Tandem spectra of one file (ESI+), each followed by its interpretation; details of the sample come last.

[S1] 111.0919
(66.9432,5)
(70.0649,24) <C4H8N+ (loss of C2H3N)>
(79.9217,5)
(96.9523,6)
(111.0915,100) <C6H11N2+ precursor>
Result: The ion is C6H11N2+. Observed at 496 s.

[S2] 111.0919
(70.0649,15) <C4H8N+ (loss of C2H3N)>
(82.0518,5)
(83.0604,7) <C4H7N2+ (loss of C2H4)>
(111.0915,100) <C6H11N2+ precursor>
Result: The ion is C6H11N2+. Observed at 491 s.

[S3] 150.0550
(94.0650,45) <C6H8N+ (loss of C2O2)>
(122.0598,92) <C7H8NO+ (loss of CO)>
(141.8252,4)
(150.0546,100) <C8H8NO2+ precursor>
Result: C8H8NO2+; most likely C8H7NO2 as [M+H]+. No structure assigned. Observed at 491 s.
Chance of each structure for C8H7NO2 [M+H]+: 7-methyl-3aH-furo[3,2-c]pyridin-4-one, CC1=C2OC=CC2C(=O)N=C1 15%; other 85%

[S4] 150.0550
(94.0651,42) <C6H8N+ (loss of C2O2)>
(98.8646,4)
(122.0598,100) <C7H8NO+ (loss of CO)>
(150.0546,72) <C8H8NO2+ precursor>
Result: C8H8NO2+; most likely C8H7NO2 as [M+H]+. No structure assigned. Observed at 496 s.
Chance of each structure for C8H7NO2 [M+H]+: 6,7-dihydro-1H-indole-2,3-dione, O=C1NC2=C(C=CCC2)C1=O 28%; 4,7-dihydro-1H-indole-2,3-dione, O=C1NC2=C(CC=CC2)C1=O 4%; other 68%

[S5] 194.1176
(58.9818,6)
(79.0337,5)
(80.0538,6)
(107.0491,50) <C7H7O+ (loss of C4H9NO)>
(121.0086,5)
(135.0437,100) <C8H7O2+ (loss of C3H9N)>
(194.1170,60) <C11H16NO2+ precursor>
Result: The ion is C11H16NO2+. Observed at 493 s.

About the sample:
Instrument: Thermo Fusion
This injection: run type: standard; material: metabolite standards; method: positive ion mode
Data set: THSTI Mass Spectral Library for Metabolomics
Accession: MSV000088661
